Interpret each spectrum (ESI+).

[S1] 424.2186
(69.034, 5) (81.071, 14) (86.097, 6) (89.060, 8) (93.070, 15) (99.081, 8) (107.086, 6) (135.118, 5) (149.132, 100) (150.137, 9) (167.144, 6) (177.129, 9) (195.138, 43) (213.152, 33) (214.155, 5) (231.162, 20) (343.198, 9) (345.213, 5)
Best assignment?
The ion is C18H34NO10+. Retention 2.7 min.
Peak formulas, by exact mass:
231.162: C15H21NO+•
213.152: C15H19N+•
195.138: C12H19O2+
149.132: C11H17+
107.086: C8H11+
99.081: C6H11O+
93.070: C7H9+
89.060: C4H9O2+
81.071: C6H9+
69.034: C4H5O+

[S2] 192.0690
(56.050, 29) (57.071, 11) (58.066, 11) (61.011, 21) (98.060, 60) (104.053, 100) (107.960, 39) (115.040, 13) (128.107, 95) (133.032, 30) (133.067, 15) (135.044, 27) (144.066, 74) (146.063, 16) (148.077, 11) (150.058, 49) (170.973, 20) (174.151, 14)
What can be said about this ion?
Tentative: N-acetyl-dl-methionine (C7H13NO3S, [M+H]+), C(CC(N=C(C)O)C(=O)O)SC, or a close isomer. The isomer CCCC(=O)NC(CS)C(=O)O fits about as well. Retention 0.9 min.
Peak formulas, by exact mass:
150.058: C5H12NO2S+ (C2H2O lost)
146.063: C6H12NOS+ (CH2O2 lost)
144.066: C6H10NO3+ (CH4S lost)
133.032: C5H9O2S+ (C2H5NO lost)
104.053: C4H10NS+ (C3H4O3 lost)
98.060: C5H8NO+ (C2H6O2S lost)
61.011: C2H5S+
56.050: C3H6N+

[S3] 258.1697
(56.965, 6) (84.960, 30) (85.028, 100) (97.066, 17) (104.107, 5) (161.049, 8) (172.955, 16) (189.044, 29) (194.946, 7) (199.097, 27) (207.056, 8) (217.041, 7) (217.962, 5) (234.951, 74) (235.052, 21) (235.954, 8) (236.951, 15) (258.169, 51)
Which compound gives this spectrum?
Level 3: CAR 6:1 | C13H23NO4 | [M+H]+. Retention 1.6 min.
Peak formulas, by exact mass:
258.169: C13H24NO4+ (precursor)
199.097: C10H15O4+ (C3H9N lost)
104.107: C5H14NO+
97.066: C6H9O+
85.028: C4H5O2+

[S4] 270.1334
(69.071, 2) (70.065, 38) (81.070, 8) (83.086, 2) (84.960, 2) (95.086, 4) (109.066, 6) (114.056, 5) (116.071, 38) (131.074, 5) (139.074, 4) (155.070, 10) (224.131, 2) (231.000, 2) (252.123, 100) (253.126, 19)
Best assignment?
C13H20NO5+; most likely C13H19NO5 as [M+H]+. No structure assigned. Retention 2.5 min.
Candidates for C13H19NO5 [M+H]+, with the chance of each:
O=C(O)C1CCCCC1C(=O)N1CCCC1C(=O)O (in silico) (0.18)
not listed (0.82)
Peak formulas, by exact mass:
252.123: C13H18NO4+ (H2O lost)
155.070: C8H11O3+
116.071: C5H10NO2+
95.086: C7H11+
81.070: C6H9+
70.065: C4H8N+

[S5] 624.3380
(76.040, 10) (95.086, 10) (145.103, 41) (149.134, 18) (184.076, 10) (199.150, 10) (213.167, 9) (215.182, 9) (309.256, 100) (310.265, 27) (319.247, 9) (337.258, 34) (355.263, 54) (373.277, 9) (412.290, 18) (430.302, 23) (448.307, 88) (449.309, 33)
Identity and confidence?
C32H50NO11+; most likely C32H49NO11 as [M+H]+. No structure assigned. Retention 3.6 min.
Peak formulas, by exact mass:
448.307: C26H42NO5+
412.290: C19H42NO8+
355.263: C24H35O2+
337.258: C17H37O6+
319.247: C17H35O5+
310.265: C23H34+•
309.256: C23H33+
184.076: C12H10NO+
95.086: C7H11+
76.040: C2H6NO2+

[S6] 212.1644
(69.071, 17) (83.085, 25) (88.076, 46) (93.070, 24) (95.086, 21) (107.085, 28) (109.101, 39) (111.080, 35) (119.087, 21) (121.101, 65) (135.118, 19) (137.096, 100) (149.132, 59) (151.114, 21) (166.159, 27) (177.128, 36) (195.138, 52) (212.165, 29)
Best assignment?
The ion is C12H22NO2+. Retention 3.3 min.
Peak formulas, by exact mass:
212.165: C12H22NO2+ (precursor)
195.138: C12H19O2+ (NH3 lost)
177.128: C12H17O+ (H2O + NH3 lost)
166.159: C11H20N+ (CH2O2 lost)
149.132: C11H17+ (CH5NO2 lost)
137.096: C9H13O+ (C3H9NO lost)
121.101: C9H13+ (C3H9NO2 lost)
111.080: C7H11O+
109.101: C8H13+
107.085: C8H11+
95.086: C7H11+
93.070: C7H9+
88.076: C4H10NO+
83.085: C6H11+
69.071: C5H9+

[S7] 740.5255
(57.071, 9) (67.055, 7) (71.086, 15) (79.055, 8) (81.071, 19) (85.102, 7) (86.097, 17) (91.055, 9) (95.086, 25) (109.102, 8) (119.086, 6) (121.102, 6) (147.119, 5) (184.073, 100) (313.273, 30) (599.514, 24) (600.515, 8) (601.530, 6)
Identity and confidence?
Best ion formula, uncertain: C41H75NO8P+. Retention 3.7 min.
Peak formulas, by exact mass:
600.515: C35H71NO4P+
599.514: C36H72O4P+
313.273: C19H37O3+
184.073: C5H15NO4P+
121.102: C9H13+
119.086: C9H11+
109.102: C8H13+
95.086: C7H11+
91.055: C7H7+
86.097: C5H12N+
85.102: C6H13+
81.071: C6H9+
79.055: C6H7+
71.086: C5H11+
67.055: C5H7+
57.071: C4H9+

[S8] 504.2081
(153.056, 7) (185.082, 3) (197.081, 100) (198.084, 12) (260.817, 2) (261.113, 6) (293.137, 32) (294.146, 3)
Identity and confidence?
C22H34NO12+; most likely C22H30O12 as [M+NH4]+. No structure assigned. Retention 2.7 min.
Peak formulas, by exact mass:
293.137: C16H21O5+
261.113: C15H17O4+
197.081: C10H13O4+

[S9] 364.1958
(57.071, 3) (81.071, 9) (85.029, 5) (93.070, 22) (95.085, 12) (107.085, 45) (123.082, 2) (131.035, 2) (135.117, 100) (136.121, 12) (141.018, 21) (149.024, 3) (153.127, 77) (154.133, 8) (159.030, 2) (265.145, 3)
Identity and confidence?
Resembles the [M+NH4]+ spectrum of 2-(hydroxymethyl)-6-(6-hydroxy-6-methyl-3-propan-2-ylcyclohex-3-en-1-yl)oxyoxane-3,4,5-triol (CC(C)C1=CCC(C)(O)C(OC2OC(CO)C(O)C(O)C2O)C1, m/z 350.2173); the precursor differs by +O -H2. Ion C16H30NO8+, neutral C16H26O8. The scaffold is a hypothesis. Retention 2.7 min.
Peak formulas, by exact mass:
159.030: C6H7O5+
153.127: C10H17O+
141.018: C6H5O4+
135.117: C10H15+
107.085: C8H11+
95.085: C7H11+
93.070: C7H9+
85.029: C4H5O2+
81.071: C6H9+
57.071: C4H9+

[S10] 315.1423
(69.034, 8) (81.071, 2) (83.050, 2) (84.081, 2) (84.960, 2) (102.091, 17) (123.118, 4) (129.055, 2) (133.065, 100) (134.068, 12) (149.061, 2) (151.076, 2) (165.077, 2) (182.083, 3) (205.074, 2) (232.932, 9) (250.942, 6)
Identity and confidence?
C15H23O7+; most likely C15H22O7 as [M+H]+. No structure assigned. Retention 2.7 min.
Candidates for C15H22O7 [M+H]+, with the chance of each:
[(2S,3R,4R,5R)-2,3,4,5,6-pentahydroxyhexyl] 4-ethylbenzoate, CCc1ccc(C(=O)OCC(O)C(O)C(O)C(O)CO)cc1 (0.35)
not listed (0.65)
Peak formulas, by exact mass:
133.065: C9H9O+
69.034: C4H5O+

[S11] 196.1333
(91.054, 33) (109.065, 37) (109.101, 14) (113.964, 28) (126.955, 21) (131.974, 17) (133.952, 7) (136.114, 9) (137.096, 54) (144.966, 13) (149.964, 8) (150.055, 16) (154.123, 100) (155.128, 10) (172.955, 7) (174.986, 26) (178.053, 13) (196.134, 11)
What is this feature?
The ion is C11H18NO2+. Retention 2.3 min.
Peak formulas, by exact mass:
196.134: C11H18NO2+ (precursor)
154.123: C9H16NO+ (C2H2O lost)
137.096: C9H13O+ (C2H5NO lost)
109.101: C8H13+ (C3H5NO2 lost)
109.065: C7H9O+ (C4H9NO lost)
91.054: C7H7+

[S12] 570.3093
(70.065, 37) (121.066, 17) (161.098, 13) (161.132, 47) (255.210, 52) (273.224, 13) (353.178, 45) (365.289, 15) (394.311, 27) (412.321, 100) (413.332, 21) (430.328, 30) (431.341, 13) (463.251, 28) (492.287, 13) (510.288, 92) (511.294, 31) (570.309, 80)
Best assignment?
C29H48NO8S+; most likely C29H47NO8S as [M+H]+. No structure assigned. Retention 3.3 min.
Peak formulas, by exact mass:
570.309: C29H48NO8S+ (precursor)
510.288: C27H44NO6S+ (C2H4O2 lost)
463.251: C26H39O5S+
431.341: C27H45NO3+•
412.321: C27H42NO2+
394.311: C27H40NO+
353.178: C19H29O4S+
273.224: C16H33OS+
255.210: C19H27+
161.132: C12H17+
70.065: C4H8N+

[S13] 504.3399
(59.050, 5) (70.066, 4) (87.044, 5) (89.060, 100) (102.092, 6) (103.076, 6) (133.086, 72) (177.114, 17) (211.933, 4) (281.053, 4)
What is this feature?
C22H50NO11+; most likely C22H46O11 as [M+NH4]+. No structure assigned. Retention 2.6 min.
Candidates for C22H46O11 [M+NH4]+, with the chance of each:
CCOCCOCCOCCOCCOCCOCCOCCOCCOCCOCCO (0.50)
CCC(O)COCCOCCOCCOCCOCCOCCOCCOCCOCCO (0.04)
not listed (0.46)
Peak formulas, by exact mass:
177.114: C11H15NO+•
133.086: C6H13O3+
103.076: C5H11O2+
89.060: C4H9O2+
87.044: C4H7O2+
59.050: C3H7O+

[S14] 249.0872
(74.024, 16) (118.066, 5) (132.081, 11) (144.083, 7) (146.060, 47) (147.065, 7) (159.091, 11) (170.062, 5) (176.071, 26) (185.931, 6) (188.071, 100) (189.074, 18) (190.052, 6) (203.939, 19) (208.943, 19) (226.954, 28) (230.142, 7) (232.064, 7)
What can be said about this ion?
C12H13N2O4+; most likely C12H12N2O4 as [M+H]+. No structure assigned. Retention 0.9 min.
Candidates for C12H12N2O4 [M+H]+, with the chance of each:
2-(carboxyamino)-3-(1H-indol-3-yl)propanoic acid, O=C(O)NC(Cc1c[nH]c2ccccc12)C(=O)O (0.38)
3-(2-amino-2-carboxyethyl)indole-1-carboxylic acid, NC(Cc1cn(C(=O)O)c2ccccc12)C(=O)O (0.35)
not listed (0.27)
Peak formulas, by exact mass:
188.071: C11H10NO2+ (CH3NO2 lost)
176.071: C10H10NO2+ (C2H3NO2 lost)
159.091: C10H11N2+ (C2H2O4 lost)
146.060: C9H8NO+
132.081: C9H10N+
74.024: C2H4NO2+

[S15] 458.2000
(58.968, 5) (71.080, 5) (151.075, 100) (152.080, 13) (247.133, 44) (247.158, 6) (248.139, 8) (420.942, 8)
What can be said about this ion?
C21H32NO10+; most likely C21H28O10 as [M+NH4]+. No structure assigned. Retention 2.4 min.
Candidates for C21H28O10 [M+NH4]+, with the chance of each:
gamma-CEHC glucuronide, Cc1c(OC2OC(C(=O)O)C(O)C(O)C2O)cc2c(c1C)OC(C)(CCC(=O)O)CC2 (0.16)
not listed (0.84)
Peak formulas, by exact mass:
247.133: C15H19O3+
151.075: C9H11O2+

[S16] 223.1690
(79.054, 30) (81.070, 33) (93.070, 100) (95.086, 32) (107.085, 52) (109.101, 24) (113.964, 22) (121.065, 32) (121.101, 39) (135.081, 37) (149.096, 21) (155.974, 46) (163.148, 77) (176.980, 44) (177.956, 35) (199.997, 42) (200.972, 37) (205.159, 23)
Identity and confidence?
The ion is C14H23O2+. Retention 3.4 min.
Peak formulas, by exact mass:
205.159: C14H21O+ (H2O lost)
163.148: C12H19+ (C2H4O2 lost)
149.096: C10H13O+ (C4H10O lost)
135.081: C9H11O+ (C5H12O lost)
121.101: C9H13+
121.065: C8H9O+
109.101: C8H13+
107.085: C8H11+
95.086: C7H11+
93.070: C7H9+
81.070: C6H9+
79.054: C6H7+

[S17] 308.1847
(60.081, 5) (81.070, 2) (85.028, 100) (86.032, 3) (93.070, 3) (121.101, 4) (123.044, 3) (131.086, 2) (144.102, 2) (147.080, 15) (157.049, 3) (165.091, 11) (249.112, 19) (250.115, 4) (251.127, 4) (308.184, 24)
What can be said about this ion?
The ion is C17H26NO4+. Retention 2.9 min.
Peak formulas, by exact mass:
308.184: C17H26NO4+ (precursor)
249.112: C14H17O4+ (C3H9N lost)
165.091: C10H13O2+
147.080: C10H11O+
85.028: C4H5O2+
60.081: C3H10N+

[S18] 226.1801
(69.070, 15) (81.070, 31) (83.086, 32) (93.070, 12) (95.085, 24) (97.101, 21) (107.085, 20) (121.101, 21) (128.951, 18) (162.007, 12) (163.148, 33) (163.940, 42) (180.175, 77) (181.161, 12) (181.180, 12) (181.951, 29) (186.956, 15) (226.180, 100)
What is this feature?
The ion is C13H24NO2+. Retention 3.6 min.
Peak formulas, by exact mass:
226.180: C13H24NO2+ (precursor)
180.175: C12H22N+ (CH2O2 lost)
163.148: C12H19+ (CH5NO2 lost)
121.101: C9H13+
107.085: C8H11+
97.101: C7H13+
95.085: C7H11+
93.070: C7H9+
83.086: C6H11+
81.070: C6H9+
69.070: C5H9+

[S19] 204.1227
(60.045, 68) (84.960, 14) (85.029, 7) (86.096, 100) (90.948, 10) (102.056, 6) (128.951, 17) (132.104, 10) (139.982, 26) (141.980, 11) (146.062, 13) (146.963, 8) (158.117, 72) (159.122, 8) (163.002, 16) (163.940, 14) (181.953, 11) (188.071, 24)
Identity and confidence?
The ion is C9H18NO4+. Retention 2.1 min.
Peak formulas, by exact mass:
158.117: C8H16NO2+ (CH2O2 lost)
102.056: C4H8NO2+
86.096: C5H12N+
85.029: C4H5O2+
60.045: C2H6NO+

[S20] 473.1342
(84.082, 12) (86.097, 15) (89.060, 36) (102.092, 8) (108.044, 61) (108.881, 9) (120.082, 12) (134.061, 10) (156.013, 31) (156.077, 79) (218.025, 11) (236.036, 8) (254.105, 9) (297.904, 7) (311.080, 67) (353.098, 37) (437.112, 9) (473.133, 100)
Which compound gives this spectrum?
C18H25N4O9S+; most likely C18H24N4O9S as [M+H]+. No structure assigned. Retention 2.4 min.
Candidates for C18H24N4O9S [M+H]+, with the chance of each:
COc1cc(NS(=O)(=O)c2ccc(NC3OC(CO)C(O)C(O)C3O)cc2)nc(OC)n1 (in silico) (0.22)
not listed (0.78)
Peak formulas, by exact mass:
473.133: C18H25N4O9S+ (precursor)
437.112: C18H21N4O7S+ (2 H2O lost)
353.098: C15H17N2O8+
311.080: C12H15N4O4S+
254.105: C9H20NO5S+
156.077: C6H10N3O2+
156.013: C2H6NO7+
108.044: C6H6NO+
102.092: C5H12NO+
89.060: C4H9O2+
86.097: C5H12N+
84.082: C5H10N+

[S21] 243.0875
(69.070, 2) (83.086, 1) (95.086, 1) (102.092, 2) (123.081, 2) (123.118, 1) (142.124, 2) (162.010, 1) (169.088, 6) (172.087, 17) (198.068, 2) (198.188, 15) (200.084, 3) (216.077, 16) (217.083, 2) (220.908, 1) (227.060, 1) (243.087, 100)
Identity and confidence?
C12H10N4O2, seen as [M+H]+; assigned to lumichrome, Cc1cc2nc3[nH]c(=O)[nH]c(=O)c3nc2cc1C. Likely class: Pteridines and derivatives. Retention 2.6 min.
Candidates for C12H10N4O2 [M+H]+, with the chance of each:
lumichrome, Cc1cc2nc3[nH]c(=O)[nH]c(=O)c3nc2cc1C (0.93)
not listed (0.07)
Peak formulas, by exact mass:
243.087: C12H11N4O2+ (precursor)
216.077: C11H10N3O2+ (HCN lost)
172.087: C10H10N3+ (C2HNO2 lost)

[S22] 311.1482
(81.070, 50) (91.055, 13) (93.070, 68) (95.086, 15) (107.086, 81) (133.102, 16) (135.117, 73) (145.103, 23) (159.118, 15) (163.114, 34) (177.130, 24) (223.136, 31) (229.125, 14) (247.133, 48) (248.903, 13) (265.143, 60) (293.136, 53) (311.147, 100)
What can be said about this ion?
The ion is C16H23O6+. Retention 2.6 min.
Candidates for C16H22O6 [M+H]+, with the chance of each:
CC1=C(C(=O)O)OC2OC3(C)CCC4C(C)CCC1C24OO3 (0.18)
CC1CCC2C(C3CO3)C(=O)OC3OC4(C)CCC1C32OO4 (0.09)
not listed (0.73)
Peak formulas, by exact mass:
311.147: C16H23O6+ (precursor)
265.143: C15H21O4+ (CH2O2 lost)
247.133: C15H19O3+ (CH2O2 + H2O lost)
135.117: C10H15+
107.086: C8H11+
95.086: C7H11+
93.070: C7H9+
91.055: C7H7+
81.070: C6H9+

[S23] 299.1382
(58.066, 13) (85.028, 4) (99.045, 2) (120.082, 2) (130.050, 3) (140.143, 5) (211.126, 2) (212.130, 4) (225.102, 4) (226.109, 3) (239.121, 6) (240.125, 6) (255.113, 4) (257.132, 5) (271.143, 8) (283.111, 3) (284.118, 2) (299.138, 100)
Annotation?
Formula only (level 4): ion C17H19N2O3+; adduct uncertain. Retention 3.1 min.
Peak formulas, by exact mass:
299.138: C17H19N2O3+ (precursor)
271.143: C16H19N2O2+ (CO lost)
255.113: C15H15N2O2+ (C2H4O lost)
240.125: C15H16N2O+•
226.109: C14H14N2O+•
225.102: C14H13N2O+ (C3H6O2 lost)
212.130: C14H16N2+•
130.050: C5H8NO3+
99.045: C5H7O2+
85.028: C4H5O2+
58.066: C3H8N+

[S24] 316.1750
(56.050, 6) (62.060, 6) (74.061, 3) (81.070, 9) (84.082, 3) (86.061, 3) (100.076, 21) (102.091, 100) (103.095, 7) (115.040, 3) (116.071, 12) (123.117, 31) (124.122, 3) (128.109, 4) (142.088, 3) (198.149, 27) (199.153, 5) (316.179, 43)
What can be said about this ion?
C15H26NO6+; most likely C15H25NO6 as [M+H]+. No structure assigned. Retention 1.7 min.
Candidates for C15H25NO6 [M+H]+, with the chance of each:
CC1(C)CC(OC(=O)CCC(=O)O)CC(C)(C)N1CC(=O)O (in silico) (0.17)
C=CC(=O)OCCOC(=O)OC1CC(C)(C)N(O)C(C)(C)C1 (0.05)
not listed (0.78)
Peak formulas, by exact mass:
198.149: C11H20NO2+
123.117: C9H15+
116.071: C5H10NO2+
102.091: C5H12NO+
100.076: C5H10NO+
81.070: C6H9+
62.060: C2H8NO+
56.050: C3H6N+

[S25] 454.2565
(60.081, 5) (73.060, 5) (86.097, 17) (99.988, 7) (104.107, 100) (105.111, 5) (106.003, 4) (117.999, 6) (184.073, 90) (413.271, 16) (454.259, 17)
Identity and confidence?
C20H41NO8P+; most likely C20H40NO8P as [M+H]+. No structure assigned. Retention 3.2 min.
Peak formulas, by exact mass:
454.259: C20H41NO8P+ (precursor)
184.073: C5H15NO4P+
104.107: C5H14NO+
86.097: C5H12N+
60.081: C3H10N+

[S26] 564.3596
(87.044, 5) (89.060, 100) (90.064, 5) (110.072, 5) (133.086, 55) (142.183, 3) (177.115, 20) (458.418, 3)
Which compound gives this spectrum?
The ion is C24H54NO13+. Likely class: Organooxygen compounds. Retention 2.4 min.
Peak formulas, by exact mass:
177.115: C11H15NO+•
133.086: C6H13O3+
89.060: C4H9O2+
87.044: C4H7O2+

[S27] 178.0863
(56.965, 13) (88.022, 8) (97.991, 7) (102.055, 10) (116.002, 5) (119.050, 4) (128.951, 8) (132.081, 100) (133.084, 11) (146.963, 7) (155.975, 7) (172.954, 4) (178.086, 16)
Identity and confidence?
C10H12NO2+; most likely C10H11NO2 as [M+H]+. No structure assigned. Retention 2.2 min.
Peak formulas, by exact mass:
178.086: C10H12NO2+ (precursor)
132.081: C9H10N+ (CH2O2 lost)
102.055: C4H8NO2+ (C6H4 lost)

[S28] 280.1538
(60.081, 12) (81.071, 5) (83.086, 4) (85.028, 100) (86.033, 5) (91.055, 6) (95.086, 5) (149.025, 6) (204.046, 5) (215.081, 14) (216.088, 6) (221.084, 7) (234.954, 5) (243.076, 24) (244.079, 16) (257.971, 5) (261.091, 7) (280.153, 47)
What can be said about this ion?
The ion is C15H22NO4+. Retention 1.7 min.
Peak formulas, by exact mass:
280.153: C15H22NO4+ (precursor)
95.086: C7H11+
91.055: C7H7+
85.028: C4H5O2+
83.086: C6H11+
81.071: C6H9+
60.081: C3H10N+

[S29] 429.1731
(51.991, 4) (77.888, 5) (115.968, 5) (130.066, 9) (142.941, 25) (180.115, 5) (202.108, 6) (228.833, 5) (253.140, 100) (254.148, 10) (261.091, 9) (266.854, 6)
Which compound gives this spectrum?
C18H30NaO10+; most likely C18H30O10 as [M+Na]+. No structure assigned. Another ion of the same compound would help confirm this. Retention 2.7 min.
Peak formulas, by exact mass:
253.140: C12H22NaO4+

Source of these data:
Organism: Homo sapiens
Instrument: Q Exactive
Preparation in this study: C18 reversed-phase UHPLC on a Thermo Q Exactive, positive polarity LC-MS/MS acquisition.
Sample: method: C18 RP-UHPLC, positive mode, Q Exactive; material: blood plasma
Dataset: ONR HumanStudy
Keywords: Sleep
MassIVE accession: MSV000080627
